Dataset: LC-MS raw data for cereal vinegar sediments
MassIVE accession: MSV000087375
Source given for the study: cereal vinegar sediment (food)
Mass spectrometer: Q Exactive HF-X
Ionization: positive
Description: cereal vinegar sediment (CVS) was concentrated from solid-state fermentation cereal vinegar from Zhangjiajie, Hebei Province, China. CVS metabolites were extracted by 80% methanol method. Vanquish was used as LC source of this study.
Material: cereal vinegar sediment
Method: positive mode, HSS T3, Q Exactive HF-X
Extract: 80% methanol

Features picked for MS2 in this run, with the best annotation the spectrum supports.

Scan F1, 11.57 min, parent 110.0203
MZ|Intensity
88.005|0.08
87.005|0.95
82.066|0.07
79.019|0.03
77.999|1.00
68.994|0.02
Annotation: Unknown.

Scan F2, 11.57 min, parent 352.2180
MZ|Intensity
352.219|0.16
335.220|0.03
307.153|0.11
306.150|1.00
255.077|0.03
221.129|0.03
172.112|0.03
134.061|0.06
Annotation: Unassigned.

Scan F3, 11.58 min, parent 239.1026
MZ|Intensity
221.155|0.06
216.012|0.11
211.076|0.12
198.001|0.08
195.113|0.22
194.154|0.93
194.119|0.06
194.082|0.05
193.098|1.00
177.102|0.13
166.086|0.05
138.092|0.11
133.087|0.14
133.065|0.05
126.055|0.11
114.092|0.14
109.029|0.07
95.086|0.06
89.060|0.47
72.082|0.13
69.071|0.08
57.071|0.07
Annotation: Likely formula C11H14N2O4 ([M+H]+, ion C11H15N2O4+). Likely class: Carboxylic acids and derivatives.
Fragment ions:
57.071 C4H9+
69.071 C5H9+
72.082 C4H10N+
89.060 C4H9O2+
95.086 C7H11+
109.029 C6H5O2+
114.092 C6H12NO+
126.055 C6H8NO2+
133.065 C9H9O+
138.092 C8H12NO+
177.102 C10H13N2O+ (loss of CH2O3)
193.098 C10H13N2O2+ (loss of CH2O2)
194.082 C10H12NO3+ (loss of CH3NO)

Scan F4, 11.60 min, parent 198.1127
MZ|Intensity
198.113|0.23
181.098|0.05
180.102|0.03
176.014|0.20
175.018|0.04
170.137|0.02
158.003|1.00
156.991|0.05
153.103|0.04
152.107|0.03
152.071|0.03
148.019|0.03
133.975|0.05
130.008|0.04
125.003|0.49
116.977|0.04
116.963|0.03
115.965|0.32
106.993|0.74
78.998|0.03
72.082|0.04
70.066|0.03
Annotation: Unknown.

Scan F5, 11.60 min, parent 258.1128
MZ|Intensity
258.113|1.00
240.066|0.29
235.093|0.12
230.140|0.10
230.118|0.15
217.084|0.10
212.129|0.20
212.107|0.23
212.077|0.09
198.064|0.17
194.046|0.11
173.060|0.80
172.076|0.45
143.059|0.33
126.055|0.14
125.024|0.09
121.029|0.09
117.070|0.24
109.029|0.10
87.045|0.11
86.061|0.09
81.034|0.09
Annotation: Composition C15H16NO3+; not identified further.
Fragment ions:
81.034 C5H5O+
86.061 C4H8NO+
87.045 C4H7O2+
109.029 C6H5O2+
117.070 C9H9+
121.029 C7H5O2+
125.024 C6H5O3+
126.055 C6H8NO2+
172.076 C11H10NO+ (loss of C4H6O2)
173.060 C11H9O2+ (loss of C4H7NO)
230.118 C14H16NO2+ (loss of CO)
258.113 precursor

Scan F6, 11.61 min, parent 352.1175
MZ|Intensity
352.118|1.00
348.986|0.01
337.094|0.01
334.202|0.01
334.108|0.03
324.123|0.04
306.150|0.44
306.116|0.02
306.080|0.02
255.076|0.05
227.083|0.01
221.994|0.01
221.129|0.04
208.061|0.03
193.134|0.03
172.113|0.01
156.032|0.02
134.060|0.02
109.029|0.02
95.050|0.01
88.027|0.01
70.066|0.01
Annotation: No annotation.

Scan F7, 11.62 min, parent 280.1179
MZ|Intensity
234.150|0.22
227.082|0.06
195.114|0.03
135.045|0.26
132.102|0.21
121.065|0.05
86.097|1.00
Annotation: Tentative composition C14H18NO5+.
Fragment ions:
86.097 C5H12N+
121.065 C8H9O+
132.102 C6H14NO2+
135.045 C8H7O2+

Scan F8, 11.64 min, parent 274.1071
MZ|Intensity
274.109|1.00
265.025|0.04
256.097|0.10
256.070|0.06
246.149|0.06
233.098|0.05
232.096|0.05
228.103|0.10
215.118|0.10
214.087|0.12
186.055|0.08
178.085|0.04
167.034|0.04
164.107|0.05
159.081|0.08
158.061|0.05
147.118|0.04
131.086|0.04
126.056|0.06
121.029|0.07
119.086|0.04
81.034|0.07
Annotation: Composition C15H16NO4+; not identified further.
Fragment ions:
81.034 C5H5O+
119.086 C9H11+
121.029 C7H5O2+
126.056 C6H8NO2+
131.086 C10H11+
158.061 C10H8NO+
159.081 C11H11O+
167.034 C8H7O4+
186.055 C11H8NO2+ (loss of C4H8O2)
214.087 C13H12NO2+ (loss of C2H4O2)
228.103 C14H14NO2+ (loss of CH2O2)
256.097 C15H14NO3+ (loss of H2O)
274.109 precursor

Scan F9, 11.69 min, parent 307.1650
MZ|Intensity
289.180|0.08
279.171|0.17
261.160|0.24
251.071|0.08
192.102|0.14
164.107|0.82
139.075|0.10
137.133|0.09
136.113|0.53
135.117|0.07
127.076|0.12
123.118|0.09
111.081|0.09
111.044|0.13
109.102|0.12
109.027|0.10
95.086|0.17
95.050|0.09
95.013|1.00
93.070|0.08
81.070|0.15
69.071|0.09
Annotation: Tentative composition C16H23N2O4+. Another ion of the same compound would help confirm this.
Fragment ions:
69.071 C5H9+
81.070 C6H9+
93.070 C7H9+
95.013 C5H3O2+
95.050 C6H7O+
95.086 C7H11+
109.102 C8H13+
111.044 C6H7O2+
111.081 C7H11O+
123.118 C9H15+
127.076 C7H11O2+
135.117 C10H15+
136.113 C9H14N+
137.133 C10H17+
139.075 C8H11O2+
164.107 C10H14NO+
192.102 C11H14NO2+
261.160 C15H21N2O2+ (loss of CH2O2)
279.171 C15H23N2O3+ (loss of CO)

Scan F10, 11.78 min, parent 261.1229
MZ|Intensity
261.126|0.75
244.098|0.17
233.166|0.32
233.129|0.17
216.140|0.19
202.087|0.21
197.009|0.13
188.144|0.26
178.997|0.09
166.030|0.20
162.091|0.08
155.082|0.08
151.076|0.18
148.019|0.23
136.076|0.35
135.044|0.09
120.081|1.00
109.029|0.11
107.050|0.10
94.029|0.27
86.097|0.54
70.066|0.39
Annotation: Composition C14H17N2O3+; not identified further.
Fragment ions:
70.066 C4H8N+
86.097 C5H12N+
94.029 C5H4NO+
107.050 C7H7O+
109.029 C6H5O2+
120.081 C8H10N+
135.044 C8H7O2+
136.076 C8H10NO+
151.076 C9H11O2+
155.082 C7H11N2O2+
162.091 C10H12NO+ (loss of C4H5NO2)
202.087 C12H12NO2+ (loss of C2H5NO)
233.129 C13H17N2O2+ (loss of CO)
244.098 C14H14NO3+ (loss of NH3)
261.126 precursor

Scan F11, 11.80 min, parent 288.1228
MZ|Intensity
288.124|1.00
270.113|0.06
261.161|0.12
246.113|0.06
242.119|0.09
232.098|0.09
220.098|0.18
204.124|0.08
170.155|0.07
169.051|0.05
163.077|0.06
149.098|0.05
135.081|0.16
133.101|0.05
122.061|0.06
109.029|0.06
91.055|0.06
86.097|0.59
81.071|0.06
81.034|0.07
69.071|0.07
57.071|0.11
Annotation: Composition C16H18NO4+; not identified further.
Fragment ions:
57.071 C4H9+
69.071 C5H9+
81.034 C5H5O+
81.071 C6H9+
86.097 C5H12N+
91.055 C7H7+
109.029 C6H5O2+
122.061 C7H8NO+
133.101 C10H13+
135.081 C9H11O+
149.098 C10H13O+
163.077 C10H11O2+
169.051 C8H9O4+
220.098 C12H14NO3+ (loss of C4H4O)
232.098 C13H14NO3+ (loss of C3H4O)
242.119 C15H16NO2+ (loss of CH2O2)
246.113 C14H16NO3+ (loss of C2H2O)
270.113 C16H16NO3+ (loss of H2O)
288.124 precursor

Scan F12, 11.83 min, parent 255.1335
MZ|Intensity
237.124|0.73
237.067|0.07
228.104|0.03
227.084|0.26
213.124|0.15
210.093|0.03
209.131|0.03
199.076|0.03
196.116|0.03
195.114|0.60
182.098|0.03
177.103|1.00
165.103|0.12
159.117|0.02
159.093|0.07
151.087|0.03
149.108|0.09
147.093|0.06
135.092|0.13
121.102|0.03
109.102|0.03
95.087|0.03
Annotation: Likely formula C12H18N2O4 ([M+H]+, ion C12H19N2O4+).
Fragment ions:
135.092 C8H11N2+
147.093 C9H11N2+
149.108 C9H13N2+
159.093 C10H11N2+ (loss of C2H8O4)
165.103 C9H13N2O+ (loss of C3H6O3)
177.103 C10H13N2O+ (loss of C2H6O3)
195.114 C10H15N2O2+ (loss of C2H4O2)
213.124 C10H17N2O3+ (loss of C2H2O)
237.124 C12H17N2O3+ (loss of H2O)
